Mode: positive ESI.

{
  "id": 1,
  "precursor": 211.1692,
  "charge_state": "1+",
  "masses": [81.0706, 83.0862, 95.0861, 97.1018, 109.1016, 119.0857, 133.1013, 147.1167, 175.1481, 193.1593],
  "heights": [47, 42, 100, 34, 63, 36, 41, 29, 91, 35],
  "label": ["C6H9+", "C6H11+", "C7H11+", "C7H13+", "C8H13+", "", "C10H13+ loss of C3H10O2", "C11H15+ loss of C2H8O2", "C13H19+ loss of 2 H2O", "C13H21O+ loss of H2O"]
}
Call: Ion formula C13H23O2+; adduct and structure open. RT = 3.0 min Collision energy 25.

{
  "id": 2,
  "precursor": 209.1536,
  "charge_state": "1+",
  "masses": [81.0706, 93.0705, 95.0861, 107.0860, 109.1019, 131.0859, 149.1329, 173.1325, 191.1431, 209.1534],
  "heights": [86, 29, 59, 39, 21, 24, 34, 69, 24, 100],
  "label": ["C6H9+", "C7H9+", "C7H11+", "C8H11+", "C8H13+", "C10H11+ loss of C3H10O2", "C11H17+ loss of C2H4O2", "C13H17+ loss of 2 H2O", "C13H19O+ loss of H2O", "C13H21O2+ precursor"]
}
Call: Ion formula C13H21O2+; adduct and structure open. RT = 3.1 min Collision energy 25.

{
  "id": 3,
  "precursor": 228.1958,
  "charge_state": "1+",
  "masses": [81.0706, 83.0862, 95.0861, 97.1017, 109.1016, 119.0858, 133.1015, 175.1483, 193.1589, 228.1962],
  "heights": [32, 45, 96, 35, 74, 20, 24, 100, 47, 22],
  "label": ["C6H9+", "C6H11+", "C7H11+", "C7H13+", "C8H13+", "C9H11+", "C10H13+ loss of C3H13NO2", "C13H19+ loss of 2 H2O + NH3", "C13H21O+ loss of H2O + NH3", "C13H26NO2+ precursor"]
}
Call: Ion formula C13H26NO2+; adduct and structure open. Class: Fatty Acyls. RT = 3.2 min Collision energy 25.

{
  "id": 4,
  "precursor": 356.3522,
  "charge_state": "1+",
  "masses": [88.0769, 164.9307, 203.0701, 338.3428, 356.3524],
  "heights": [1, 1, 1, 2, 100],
  "label": ["C4H10NO+", "", "", "C22H44NO+ loss of H2O", "C22H46NO2+ precursor"]
}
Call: Ion formula C22H46NO2+; adduct and structure open. RT = 2.1 min Collision energy 25.
Structure candidates for C22H45NO2 [M+H]+, most likely first: 0.12 n-oleyldiethanolamine, CCCCCCCCC=CCCCCCCCCN(CCO)CCO | 0.06 6-(hexadecylamino)hexanoic acid, CCCCCCCCCCCCCCCCNCCCCCC(=O)O | 0.06 2-[2-hydroxyethyl(octadec-1-enyl)amino]ethanol, CCCCCCCCCCCCCCCCC=CN(CCO)CCO | 0.76 not listed

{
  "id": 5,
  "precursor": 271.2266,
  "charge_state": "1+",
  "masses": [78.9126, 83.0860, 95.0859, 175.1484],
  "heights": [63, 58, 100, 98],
  "label": ["", "C6H11+", "C7H11+", "C13H19+ loss of C3H12O3"]
}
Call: Ion formula C16H31O3+; adduct and structure open. RT = 3.0 min Collision energy 25.

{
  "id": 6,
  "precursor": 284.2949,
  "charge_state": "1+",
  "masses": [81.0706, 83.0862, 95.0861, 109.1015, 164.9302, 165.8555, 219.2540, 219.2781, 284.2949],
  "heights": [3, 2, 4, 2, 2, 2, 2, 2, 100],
  "label": ["C6H9+", "C6H11+", "C7H11+", "C8H13+", "", "", "", "", "C18H38NO+ precursor"]
}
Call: Ion formula C18H38NO+; adduct and structure open. RT = 2.3 min Collision energy 25.

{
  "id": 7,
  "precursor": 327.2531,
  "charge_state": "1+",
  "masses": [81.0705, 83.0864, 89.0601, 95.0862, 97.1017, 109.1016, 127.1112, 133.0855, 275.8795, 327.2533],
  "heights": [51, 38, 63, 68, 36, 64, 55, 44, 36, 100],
  "label": ["C6H9+", "C6H11+", "", "C7H11+", "C7H13+", "C8H13+", "", "", "", "C19H35O4+ precursor"]
}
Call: Ion formula C19H35O4+; adduct and structure open. RT = 2.5 min Collision energy 25.

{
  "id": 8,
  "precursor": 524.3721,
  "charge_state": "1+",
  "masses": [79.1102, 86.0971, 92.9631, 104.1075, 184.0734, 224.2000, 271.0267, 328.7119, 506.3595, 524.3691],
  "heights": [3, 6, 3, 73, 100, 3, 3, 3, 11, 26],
  "label": ["", "C5H12N+", "", "C5H14NO+", "C5H15NO4P+", "", "", "", "", "C26H55NO7P+ precursor"]
}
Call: [M+H]+ of LPC 18:0, C26H54NO7P (rule-based lipid annotation). The spectrum gives chain length, not branching or attachment site. RT = 2.7 min Collision energy 25.

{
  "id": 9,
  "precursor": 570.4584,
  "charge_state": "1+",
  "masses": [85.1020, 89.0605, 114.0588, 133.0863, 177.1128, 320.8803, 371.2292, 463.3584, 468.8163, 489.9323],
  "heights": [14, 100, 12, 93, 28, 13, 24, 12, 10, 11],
  "label": ["C6H13+", "C4H9O2+", "", "C6H13O3+", "C8H17O4+", "", "C16H35O9+", "", "", ""]
}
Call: Likely formula C29H60O9 ([M+NH4]+, ion C29H64NO9+). Class: Organooxygen compounds. RT = 2.1 min Collision energy 25.
Structure candidates for C29H60O9 [M+NH4]+, most likely first: 0.26 CCCCCCCCCCCC(C)OCCOCCOCCOCCOCCOCCOCCOCCO | 0.14 CCCCCCCCCCCCCOCCOCCOCCOCCOCCOCCOCCOCCO | 0.04 CCCCCCCCCCC(CC)OCCOCCOCCOCCOCCOCCOCCOCCO (in silico) | 0.03 CCCCCCC(CCCCCC)OCCOCCOCCOCCOCCOCCOCCOCCO (in silico) | 0.53 not listed

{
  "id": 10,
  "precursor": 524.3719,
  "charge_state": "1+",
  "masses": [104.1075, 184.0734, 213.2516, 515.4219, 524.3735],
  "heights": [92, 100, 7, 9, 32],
  "label": ["C5H14NO+", "C5H15NO4P+", "", "", "C26H55NO7P+ precursor"]
}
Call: Ion formula C26H55NO7P+; adduct and structure open. Class: Glycerophospholipids. RT = 2.8 min Collision energy 25.

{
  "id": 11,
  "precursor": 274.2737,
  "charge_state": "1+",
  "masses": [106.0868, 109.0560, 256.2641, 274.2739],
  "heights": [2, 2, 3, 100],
  "label": ["C4H12NO2+", "", "C16H34NO+ loss of H2O", "C16H36NO2+ precursor"]
}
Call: Ion formula C16H36NO2+; adduct and structure open. RT = 2.9 min Collision energy 25.
Structure candidates, most likely first: 0.27 Palmitic acid, CCCCCCCCCCCCCCCC(=O)O as [M+NH4]+ | 0.06 Lauryldiethanolamine, CCCCCCCCCCCCN(CCO)CCO as [M+H]+ | 0.67 not listed

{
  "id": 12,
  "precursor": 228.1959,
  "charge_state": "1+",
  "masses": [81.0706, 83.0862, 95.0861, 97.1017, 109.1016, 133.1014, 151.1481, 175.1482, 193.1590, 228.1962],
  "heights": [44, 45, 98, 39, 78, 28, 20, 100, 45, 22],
  "label": ["C6H9+", "C6H11+", "C7H11+", "C7H13+", "C8H13+", "C10H13+ loss of C3H13NO2", "C11H19+ loss of C2H7NO2", "C13H19+ loss of 2 H2O + NH3", "C13H21O+ loss of H2O + NH3", "C13H26NO2+ precursor"]
}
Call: Ion formula C13H26NO2+; adduct and structure open. Class: Fatty Acyls. RT = 2.8 min Collision energy 25.

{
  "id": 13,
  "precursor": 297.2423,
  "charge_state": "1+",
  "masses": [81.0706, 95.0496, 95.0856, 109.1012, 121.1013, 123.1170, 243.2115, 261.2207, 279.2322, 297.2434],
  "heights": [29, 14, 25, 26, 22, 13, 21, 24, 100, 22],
  "label": ["C6H9+", "C6H7O+", "C7H11+", "C8H13+", "C9H13+", "C9H15+", "C18H27+ loss of 3 H2O", "", "C18H31O2+ loss of H2O", "C18H33O3+ precursor"]
}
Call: Ion formula C18H33O3+; adduct and structure open. RT = 2.9 min Collision energy 25.

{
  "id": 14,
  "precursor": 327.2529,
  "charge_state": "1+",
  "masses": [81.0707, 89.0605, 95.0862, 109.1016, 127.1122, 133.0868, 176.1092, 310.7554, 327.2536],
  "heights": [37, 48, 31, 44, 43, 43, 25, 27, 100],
  "label": ["C6H9+", "", "C7H11+", "C8H13+", "C8H15O+", "", "", "", "C19H35O4+ precursor"]
}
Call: Ion formula C19H35O4+; adduct and structure open. RT = 3.2 min Collision energy 25.

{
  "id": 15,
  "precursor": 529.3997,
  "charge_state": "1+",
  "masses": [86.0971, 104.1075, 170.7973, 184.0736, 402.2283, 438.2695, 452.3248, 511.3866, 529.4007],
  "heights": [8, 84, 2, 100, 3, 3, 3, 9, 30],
  "label": ["C5H12N+", "C5H14NO+", "", "C9H12O4+•", "", "", "", "", "C32H53N2O4+ precursor"]
}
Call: Precursor ion composition C32H53N2O4+; no structure assigned. RT = 2.4 min Collision energy 25.

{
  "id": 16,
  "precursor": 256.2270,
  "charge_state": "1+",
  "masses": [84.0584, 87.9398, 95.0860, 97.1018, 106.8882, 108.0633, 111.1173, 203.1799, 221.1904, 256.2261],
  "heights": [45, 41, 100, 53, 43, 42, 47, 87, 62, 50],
  "label": ["", "", "C7H11+", "C7H13+", "", "", "C8H15+", "C15H23+ loss of 2 H2O + NH3", "C15H25O+ loss of H2O + NH3", "C15H30NO2+ precursor"]
}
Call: Ion formula C15H30NO2+; adduct and structure open. RT = 3.0 min Collision energy 25.

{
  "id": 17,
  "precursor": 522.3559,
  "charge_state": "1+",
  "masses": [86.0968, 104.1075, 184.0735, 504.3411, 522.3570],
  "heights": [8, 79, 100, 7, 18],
  "label": ["C5H12N+", "C5H14NO+", "C5H15NO4P+", "", "C26H53NO7P+ precursor"]
}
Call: Ion formula C26H53NO7P+; adduct and structure open. Class: Glycerophospholipids. RT = 2.0 min Collision energy 25.

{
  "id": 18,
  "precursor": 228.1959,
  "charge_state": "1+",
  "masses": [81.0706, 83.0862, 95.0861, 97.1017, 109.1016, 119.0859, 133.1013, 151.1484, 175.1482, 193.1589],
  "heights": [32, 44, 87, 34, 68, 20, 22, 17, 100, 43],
  "label": ["C6H9+", "C6H11+", "C7H11+", "C7H13+", "C8H13+", "C9H11+", "C10H13+ loss of C3H13NO2", "C11H19+ loss of C2H7NO2", "C13H19+ loss of 2 H2O + NH3", "C13H21O+ loss of H2O + NH3"]
}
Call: Ion formula C13H26NO2+; adduct and structure open. Class: Fatty Acyls. RT = 3.1 min Collision energy 25.

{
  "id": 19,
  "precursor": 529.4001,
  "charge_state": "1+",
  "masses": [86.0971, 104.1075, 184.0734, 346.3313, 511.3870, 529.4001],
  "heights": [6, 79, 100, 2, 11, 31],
  "label": ["C5H12N+", "C5H14NO+", "C9H12O4+•", "", "", "C32H53N2O4+ precursor"]
}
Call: The ion is best explained as C32H53N2O4+. RT = 2.3 min Collision energy 25.

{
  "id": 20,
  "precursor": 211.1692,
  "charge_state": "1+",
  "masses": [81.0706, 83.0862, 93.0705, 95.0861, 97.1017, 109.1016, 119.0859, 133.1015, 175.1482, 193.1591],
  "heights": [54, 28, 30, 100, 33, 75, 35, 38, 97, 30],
  "label": ["C6H9+", "C6H11+", "C7H9+", "C7H11+", "C7H13+", "C8H13+", "", "C10H13+ loss of C3H10O2", "C13H19+ loss of 2 H2O", "C13H21O+ loss of H2O"]
}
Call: Ion formula C13H23O2+; adduct and structure open. RT = 3.2 min Collision energy 25.

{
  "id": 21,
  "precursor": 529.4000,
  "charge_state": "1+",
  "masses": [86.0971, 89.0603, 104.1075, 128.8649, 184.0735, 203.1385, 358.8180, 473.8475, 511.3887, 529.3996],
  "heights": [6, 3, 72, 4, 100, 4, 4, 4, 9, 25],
  "label": ["C5H12N+", "", "C5H14NO+", "", "C9H12O4+•", "", "", "", "", "C32H53N2O4+ precursor"]
}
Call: Formula only (level 4): ion C32H53N2O4+; adduct uncertain. RT = 2.6 min Collision energy 25.

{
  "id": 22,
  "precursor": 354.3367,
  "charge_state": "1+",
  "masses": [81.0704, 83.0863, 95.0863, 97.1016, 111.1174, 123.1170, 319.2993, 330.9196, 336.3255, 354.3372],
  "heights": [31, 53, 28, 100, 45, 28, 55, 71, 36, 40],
  "label": ["C6H9+", "C6H11+", "C7H11+", "C7H13+", "C8H15+", "C9H15+", "", "", "", "C22H44NO2+ precursor"]
}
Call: Ion formula C22H44NO2+; adduct and structure open. RT = 2.5 min Collision energy 25.
Structure candidates for C22H40O2 [M+NH4]+, most likely first: 0.13 [(E)-nonadec-8-enyl] prop-2-enoate, C=CC(=O)OCCCCCCCC=CCCCCCCCCCC | 0.87 not listed

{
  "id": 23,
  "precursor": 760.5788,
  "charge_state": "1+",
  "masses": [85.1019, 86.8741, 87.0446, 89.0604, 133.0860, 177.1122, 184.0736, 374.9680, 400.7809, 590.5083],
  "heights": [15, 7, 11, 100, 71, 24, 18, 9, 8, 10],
  "label": ["C6H13+", "", "C4H7O2+", "C4H9O2+", "C6H13O3+", "C8H17O4+", "C9H12O4+•", "", "", ""]
}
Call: Likely formula C38H78O13 ([M+NH4]+, ion C38H82NO13+). Class: Organooxygen compounds. RT = 2.4 min Collision energy 25.
Structure candidates for C38H78O13 [M+NH4]+, most likely first: 0.30 CCCCCCCCCCCCCCOCCOCCOCCOCCOCCOCCOCCOCCOCCOCCOCCOCCO | 0.70 not listed

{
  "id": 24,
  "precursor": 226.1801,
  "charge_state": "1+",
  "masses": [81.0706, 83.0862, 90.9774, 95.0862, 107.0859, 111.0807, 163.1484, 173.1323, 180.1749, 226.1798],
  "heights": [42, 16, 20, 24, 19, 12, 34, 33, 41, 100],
  "label": ["C6H9+", "C6H11+", "", "C7H11+", "C8H11+", "C7H11O+", "C12H19+ loss of CH5NO2", "C13H17+ loss of 2 H2O + NH3", "C12H22N+ loss of CH2O2", "C13H24NO2+ precursor"]
}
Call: Ion formula C13H24NO2+; adduct and structure open. RT = 3.1 min Collision energy 25.

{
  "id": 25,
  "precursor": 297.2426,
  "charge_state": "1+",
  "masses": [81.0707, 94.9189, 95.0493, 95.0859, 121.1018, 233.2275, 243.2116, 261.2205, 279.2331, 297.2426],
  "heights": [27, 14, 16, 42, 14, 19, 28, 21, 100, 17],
  "label": ["C6H9+", "", "C6H7O+", "C7H11+", "C9H13+", "C17H29+ loss of CH2O2 + H2O", "C18H27+ loss of 3 H2O", "", "C18H31O2+ loss of H2O", "C18H33O3+ precursor"]
}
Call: Ion formula C18H33O3+; adduct and structure open. RT = 2.2 min Collision energy 25.

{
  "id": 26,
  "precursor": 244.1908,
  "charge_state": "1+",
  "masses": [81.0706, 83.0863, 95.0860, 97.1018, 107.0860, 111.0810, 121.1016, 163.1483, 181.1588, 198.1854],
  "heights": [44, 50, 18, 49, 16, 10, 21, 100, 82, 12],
  "label": ["C6H9+", "C6H11+", "C7H11+", "C7H13+", "C8H11+", "C7H11O+", "C9H13+", "C12H19+ loss of CH7NO3", "C12H21O+ loss of CH5NO2", "C12H24NO+ loss of CH2O2"]
}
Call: Ion formula C13H26NO3+; adduct and structure open. RT = 3.1 min Collision energy 25.

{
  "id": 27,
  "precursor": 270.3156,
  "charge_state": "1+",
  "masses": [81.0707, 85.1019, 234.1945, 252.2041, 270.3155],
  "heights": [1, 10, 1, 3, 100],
  "label": ["", "C6H13+", "", "", "C18H40N+ precursor"]
}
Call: Ion formula C18H40N+; adduct and structure open. Class: Organonitrogen compounds. RT = 2.6 min Collision energy 25.

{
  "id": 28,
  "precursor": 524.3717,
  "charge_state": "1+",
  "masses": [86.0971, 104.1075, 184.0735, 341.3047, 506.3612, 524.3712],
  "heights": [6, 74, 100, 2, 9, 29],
  "label": ["C5H12N+", "C5H14NO+", "C5H15NO4P+", "", "C26H53NO6P+ loss of H2O", "C26H55NO7P+ precursor"]
}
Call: [M+H]+ of LPC 18:0, C26H54NO7P (rule-based lipid annotation). RT = 2.4 min Collision energy 25.

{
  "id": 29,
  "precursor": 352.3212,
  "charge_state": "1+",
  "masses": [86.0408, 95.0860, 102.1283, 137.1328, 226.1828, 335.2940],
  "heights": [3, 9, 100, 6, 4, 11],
  "label": ["", "C7H11+", "", "C10H17+", "", ""]
}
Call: Ion formula C22H42NO2+; adduct and structure open. RT = 2.1 min Collision energy 25.

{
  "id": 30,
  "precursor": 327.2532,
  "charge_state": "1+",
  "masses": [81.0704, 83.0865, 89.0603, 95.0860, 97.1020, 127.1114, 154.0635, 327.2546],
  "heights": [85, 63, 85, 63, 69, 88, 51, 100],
  "label": ["C6H9+", "C6H11+", "", "C7H11+", "C7H13+", "C8H15O+", "C8H10O3+•", "C19H35O4+ precursor"]
}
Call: Ion formula C19H35O4+; adduct and structure open. RT = 2.8 min Collision energy 25.

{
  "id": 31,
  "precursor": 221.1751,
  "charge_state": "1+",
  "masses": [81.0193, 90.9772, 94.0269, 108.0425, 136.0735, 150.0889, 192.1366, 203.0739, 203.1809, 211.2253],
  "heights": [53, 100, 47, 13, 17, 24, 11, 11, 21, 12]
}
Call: No confident match or formula. RT = 3.1 min Collision energy 25.

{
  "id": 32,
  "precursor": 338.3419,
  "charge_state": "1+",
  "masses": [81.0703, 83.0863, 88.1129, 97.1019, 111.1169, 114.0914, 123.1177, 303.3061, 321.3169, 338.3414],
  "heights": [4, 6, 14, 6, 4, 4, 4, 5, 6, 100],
  "label": ["C6H9+", "C6H11+", "C5H14N+", "C7H13+", "C8H15+", "C6H12NO+", "C9H15+", "C22H39+ loss of H2O + NH3", "C22H41O+ loss of NH3", "C22H44NO+ precursor"]
}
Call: Ion formula C22H44NO+; adduct and structure open. Class: Fatty Acyls. RT = 2.2 min Collision energy 25.

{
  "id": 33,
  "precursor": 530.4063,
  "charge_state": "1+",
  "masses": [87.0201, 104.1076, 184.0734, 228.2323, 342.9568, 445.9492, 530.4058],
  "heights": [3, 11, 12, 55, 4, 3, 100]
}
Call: No confident match or formula. RT = 2.8 min Collision energy 25.

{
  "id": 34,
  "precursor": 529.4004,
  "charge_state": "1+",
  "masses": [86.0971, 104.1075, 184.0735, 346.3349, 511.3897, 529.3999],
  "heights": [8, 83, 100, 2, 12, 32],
  "label": ["C5H12N+", "C5H14NO+", "C9H12O4+•", "", "", "C32H53N2O4+ precursor"]
}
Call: Precursor ion composition C32H53N2O4+; no structure assigned. RT = 2.2 min Collision energy 25.

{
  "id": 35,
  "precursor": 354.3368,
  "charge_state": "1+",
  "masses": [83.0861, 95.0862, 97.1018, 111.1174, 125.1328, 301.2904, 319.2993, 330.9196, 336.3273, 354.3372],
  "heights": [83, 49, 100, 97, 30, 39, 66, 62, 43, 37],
  "label": ["C6H11+", "C7H11+", "C7H13+", "C8H15+", "C9H17+", "C22H37+ loss of 2 H2O + NH3", "", "", "C22H42NO+ loss of H2O", "C22H44NO2+ precursor"]
}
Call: Ion formula C22H44NO2+; adduct and structure open. RT = 2.6 min Collision energy 25.

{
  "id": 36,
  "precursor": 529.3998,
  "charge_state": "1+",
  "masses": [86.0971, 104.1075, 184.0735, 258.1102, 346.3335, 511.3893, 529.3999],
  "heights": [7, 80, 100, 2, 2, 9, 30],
  "label": ["C5H12N+", "C5H14NO+", "C9H12O4+•", "", "", "", "C32H53N2O4+ precursor"]
}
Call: Level 4: C32H53N2O4+. RT = 2.1 min Collision energy 25.

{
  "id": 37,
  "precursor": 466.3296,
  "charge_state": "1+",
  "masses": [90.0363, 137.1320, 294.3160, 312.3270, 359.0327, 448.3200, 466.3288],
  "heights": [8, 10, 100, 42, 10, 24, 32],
  "label": ["", "", "C20H40N+", "C20H42NO+", "", "C23H47NO5P+ loss of H2O", "C23H49NO6P+ precursor"]
}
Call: Likely formula C23H48NO6P ([M+H]+, ion C23H49NO6P+). RT = 3.2 min Collision energy 25.

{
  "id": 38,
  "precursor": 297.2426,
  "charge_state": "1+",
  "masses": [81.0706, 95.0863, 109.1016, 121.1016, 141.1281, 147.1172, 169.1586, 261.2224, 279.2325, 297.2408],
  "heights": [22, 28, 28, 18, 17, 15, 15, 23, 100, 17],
  "label": ["C6H9+", "C7H11+", "C8H13+", "C9H13+", "C9H17O+", "C11H15+", "C11H21O+", "C18H29O+ loss of 2 H2O", "C18H31O2+ loss of H2O", "C18H33O3+ precursor"]
}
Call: Ion formula C18H33O3+; adduct and structure open. RT = 2.3 min Collision energy 25.

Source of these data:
Organism: Homo sapiens
MS platform: Thermo Q Exactive Orbitrap
Run details: blank or medium control
Method: positive ion mode
Strain: RCC4
Medium: DMEM with 10% fetal bovine serum
Genotype: control shRNA (shNC)
Material: renal cancer cells
Extract: methanol-chloroform lipid extraction
Study: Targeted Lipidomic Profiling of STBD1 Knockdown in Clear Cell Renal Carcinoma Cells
